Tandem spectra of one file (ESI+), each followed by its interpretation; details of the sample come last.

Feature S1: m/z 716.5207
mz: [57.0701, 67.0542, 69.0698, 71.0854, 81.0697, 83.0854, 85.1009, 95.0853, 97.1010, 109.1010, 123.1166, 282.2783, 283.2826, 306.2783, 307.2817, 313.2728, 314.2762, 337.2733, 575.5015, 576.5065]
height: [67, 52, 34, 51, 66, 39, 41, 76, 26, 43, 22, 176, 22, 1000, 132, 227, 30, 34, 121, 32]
Lipid PE 34:2 (C39H74NO8P, [M+H]+); chains and positions are not fixed. (p = 0.94). Elutes at 719 s.
Annotated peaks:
m/z 57.0701 C4H9+
m/z 67.0542 C5H7+
m/z 71.0854 C5H11+
m/z 81.0697 C6H9+
m/z 85.1009 C6H13+
m/z 95.0853 C7H11+
m/z 109.1010 C8H13+
m/z 282.2783 C18H36NO+
m/z 306.2783 C20H36NO+
m/z 313.2728 C19H37O3+
m/z 575.5015 C37H67O4+

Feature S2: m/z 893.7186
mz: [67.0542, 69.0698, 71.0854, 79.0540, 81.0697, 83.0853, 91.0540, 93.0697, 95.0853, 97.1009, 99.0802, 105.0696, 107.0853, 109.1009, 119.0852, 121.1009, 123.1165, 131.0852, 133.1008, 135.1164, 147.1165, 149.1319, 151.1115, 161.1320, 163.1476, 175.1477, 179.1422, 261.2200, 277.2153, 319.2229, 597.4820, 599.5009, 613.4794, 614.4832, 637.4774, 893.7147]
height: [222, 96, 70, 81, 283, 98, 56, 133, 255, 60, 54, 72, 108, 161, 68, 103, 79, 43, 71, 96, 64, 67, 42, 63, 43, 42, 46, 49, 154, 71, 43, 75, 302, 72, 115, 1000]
Tentative composition C55H98NaO7+. Elutes at 722 s.
Annotated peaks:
m/z 67.0542 C5H7+
m/z 69.0698 C5H9+
m/z 71.0854 C5H11+
m/z 79.0540 C6H7+
m/z 81.0697 C6H9+
m/z 83.0853 C6H11+
m/z 91.0540 C7H7+
m/z 93.0697 C7H9+
m/z 95.0853 C7H11+
m/z 97.1009 C7H13+
m/z 99.0802 C6H11O+
m/z 105.0696 C8H9+
m/z 107.0853 C8H11+
m/z 109.1009 C8H13+
m/z 119.0852 C9H11+
m/z 123.1165 C9H15+
m/z 131.0852 C10H11+
m/z 133.1008 C10H13+
m/z 135.1164 C10H15+
m/z 147.1165 C11H15+
m/z 149.1319 C11H17+
m/z 151.1115 C10H15O+
m/z 161.1320 C12H17+
m/z 163.1476 C12H19+
m/z 175.1477 C13H19+
m/z 179.1422 C12H19O+
m/z 261.2200 C18H29O+
m/z 277.2153 C18H29O2+
m/z 319.2229 C18H32NaO3+
m/z 597.4820 C37H66NaO4+
m/z 637.4774 C39H66NaO5+
m/z 893.7147 C55H98NaO7+ (precursor)

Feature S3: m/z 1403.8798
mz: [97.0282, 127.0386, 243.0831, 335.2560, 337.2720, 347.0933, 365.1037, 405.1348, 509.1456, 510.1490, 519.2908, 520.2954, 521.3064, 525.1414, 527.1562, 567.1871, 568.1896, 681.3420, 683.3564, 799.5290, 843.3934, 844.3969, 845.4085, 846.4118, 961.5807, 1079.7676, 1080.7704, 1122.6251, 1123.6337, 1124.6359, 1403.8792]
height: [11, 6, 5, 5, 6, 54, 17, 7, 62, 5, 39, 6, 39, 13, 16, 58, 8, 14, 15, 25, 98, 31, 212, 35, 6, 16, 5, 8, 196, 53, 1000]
No annotation. Elutes at 724 s.

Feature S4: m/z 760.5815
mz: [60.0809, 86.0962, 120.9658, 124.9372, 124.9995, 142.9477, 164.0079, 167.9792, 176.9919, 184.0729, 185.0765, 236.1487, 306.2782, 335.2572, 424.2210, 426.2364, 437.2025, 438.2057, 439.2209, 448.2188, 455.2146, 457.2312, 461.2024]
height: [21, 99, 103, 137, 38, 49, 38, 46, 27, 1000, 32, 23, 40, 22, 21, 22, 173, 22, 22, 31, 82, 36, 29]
Fragments are those of a phosphatidylcholine. Mass fits PC 34:1, C42H82NO8P, as [M+H]+. Elutes at 724 s.
Annotated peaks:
m/z 86.0962 C5H12N+
m/z 184.0729 C5H15NO4P+

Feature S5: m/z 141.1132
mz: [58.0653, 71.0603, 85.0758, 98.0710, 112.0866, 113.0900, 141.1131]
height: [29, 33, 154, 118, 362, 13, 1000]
Methenamine, C6H12N4, [M+H]+, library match (level 2). SMILES C1N2CN3CN1CN(C2)C3. Class: Organoheterocyclic compounds / Triazinanes. Elutes at 726 s.
Annotated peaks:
m/z 58.0653 C3H8N+
m/z 71.0603 C3H7N2+
m/z 85.0758 C4H9N2+
m/z 98.0710 C4H8N3+
m/z 112.0866 C5H10N3+
m/z 141.1131 C6H13N4+ (precursor)

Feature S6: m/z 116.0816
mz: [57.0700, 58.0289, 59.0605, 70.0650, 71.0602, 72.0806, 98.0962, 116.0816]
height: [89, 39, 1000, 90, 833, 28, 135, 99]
Ion C4H10N3O+, likely [M+H]+ of C4H9N3O; structure open. (p = 0.95). Elutes at 726 s.
Annotated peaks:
m/z 59.0605 C2H7N2+
m/z 71.0602 C3H7N2+
m/z 116.0816 C4H10N3O+ (precursor)
Ranked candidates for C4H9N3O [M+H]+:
5-amino-1,3-diazinan-4-one, NC1CNCNC1=O: 0.13
not listed: 0.87

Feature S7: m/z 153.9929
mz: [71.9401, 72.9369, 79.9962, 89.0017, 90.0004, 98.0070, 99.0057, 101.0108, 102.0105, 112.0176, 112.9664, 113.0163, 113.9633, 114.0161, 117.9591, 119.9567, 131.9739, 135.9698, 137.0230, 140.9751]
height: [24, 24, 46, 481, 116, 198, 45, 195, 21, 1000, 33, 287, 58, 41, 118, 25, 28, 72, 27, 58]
No annotation. Elutes at 729 s.

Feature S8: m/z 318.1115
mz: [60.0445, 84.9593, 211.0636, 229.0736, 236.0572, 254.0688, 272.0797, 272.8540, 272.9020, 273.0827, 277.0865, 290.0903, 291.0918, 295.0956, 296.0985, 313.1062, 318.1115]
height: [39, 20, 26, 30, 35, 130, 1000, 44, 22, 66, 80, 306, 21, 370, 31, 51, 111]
Unknown. Elutes at 732 s.

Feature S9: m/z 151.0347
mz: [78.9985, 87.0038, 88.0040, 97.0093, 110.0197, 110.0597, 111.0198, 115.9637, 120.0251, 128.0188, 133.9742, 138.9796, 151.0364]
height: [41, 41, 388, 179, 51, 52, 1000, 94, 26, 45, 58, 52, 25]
No annotation. Elutes at 732 s.

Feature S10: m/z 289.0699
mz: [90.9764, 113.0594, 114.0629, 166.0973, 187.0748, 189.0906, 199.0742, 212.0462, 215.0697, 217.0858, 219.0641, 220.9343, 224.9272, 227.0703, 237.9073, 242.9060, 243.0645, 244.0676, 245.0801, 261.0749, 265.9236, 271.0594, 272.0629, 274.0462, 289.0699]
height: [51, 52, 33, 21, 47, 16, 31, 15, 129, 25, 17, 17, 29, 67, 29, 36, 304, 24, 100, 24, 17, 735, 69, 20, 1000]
Ion C15H13O6+, likely [M+H]+ of C15H12O6; structure open. (p = 0.98). Elutes at 733 s.
Annotated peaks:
m/z 187.0748 C12H11O2+
m/z 199.0742 C13H11O2+
m/z 215.0697 C13H11O3+
m/z 227.0703 C14H11O3+
m/z 243.0645 C14H11O4+
m/z 245.0801 C14H13O4+
m/z 271.0594 C15H11O5+
m/z 289.0699 C15H13O6+ (precursor)
Ranked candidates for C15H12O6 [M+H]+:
Dehydroaltenusin, COc1cc(O)c2c(c1)C1=CC(=O)C(O)=CC1(C)OC2=O: 0.30
COc1cc(O)c2c(c1)C1(C=C(O)C(=O)C=C1C)OC2=O: 0.12
Alterlactone, COc1cc(O)c2c(c1)-c1cc(O)c(O)cc1COC2=O: 0.07
COc1cc(O)c2c(c1)C(=O)C1=C(C(=O)OC(C)C1)C2=O: 0.03
not listed: 0.48

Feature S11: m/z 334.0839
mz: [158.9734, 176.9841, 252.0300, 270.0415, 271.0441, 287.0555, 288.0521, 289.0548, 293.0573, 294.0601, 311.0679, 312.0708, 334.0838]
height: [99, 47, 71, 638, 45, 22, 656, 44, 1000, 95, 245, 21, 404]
Not annotated. Elutes at 736 s.

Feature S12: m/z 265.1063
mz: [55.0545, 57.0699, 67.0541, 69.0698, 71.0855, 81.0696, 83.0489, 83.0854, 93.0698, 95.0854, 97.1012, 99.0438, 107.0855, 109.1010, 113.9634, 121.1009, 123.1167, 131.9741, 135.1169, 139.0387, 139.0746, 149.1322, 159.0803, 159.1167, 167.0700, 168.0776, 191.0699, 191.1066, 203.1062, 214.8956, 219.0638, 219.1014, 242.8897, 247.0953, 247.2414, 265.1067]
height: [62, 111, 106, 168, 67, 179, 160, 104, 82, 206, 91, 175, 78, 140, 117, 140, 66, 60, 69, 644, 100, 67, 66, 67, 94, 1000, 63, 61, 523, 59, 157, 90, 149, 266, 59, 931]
Ion formula C14H17O5+; adduct and structure open. (p = 1.00). Elutes at 741 s.
Annotated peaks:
m/z 55.0545 C4H7+
m/z 57.0699 C4H9+
m/z 67.0541 C5H7+
m/z 69.0698 C5H9+
m/z 71.0855 C5H11+
m/z 81.0696 C6H9+
m/z 83.0489 C5H7O+
m/z 83.0854 C6H11+
m/z 93.0698 C7H9+
m/z 95.0854 C7H11+
m/z 97.1012 C7H13+
m/z 99.0438 C5H7O2+
m/z 107.0855 C8H11+
m/z 109.1010 C8H13+
m/z 135.1169 C10H15+
m/z 139.0387 C7H7O3+
m/z 139.0746 C8H11O2+
m/z 149.1322 C11H17+
m/z 159.0803 C11H11O+
m/z 159.1167 C12H15+
m/z 167.0700 C9H11O3+
m/z 168.0776 C9H12O3+•
m/z 191.0699 C11H11O3+
m/z 191.1066 C12H15O2+
m/z 203.1062 C13H15O2+
m/z 219.0638 C12H11O4+
m/z 219.1014 C13H15O3+
m/z 247.0953 C14H15O4+
m/z 265.1067 C14H17O5+ (precursor)

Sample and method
Species: Alternaria
Instrument: Q Exactive
Study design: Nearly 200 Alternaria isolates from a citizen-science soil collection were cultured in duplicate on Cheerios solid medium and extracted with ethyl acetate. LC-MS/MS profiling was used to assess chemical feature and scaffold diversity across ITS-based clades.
Run details: extract: ethyl acetate; method: C18 reverse phase, positive ESI, Q Exactive; time: 3 weeks; material: fungal culture extract
Title: Chemical and Genetic Fungal Diversity
Keywords: LCMS, ALTERNARIA
Accession: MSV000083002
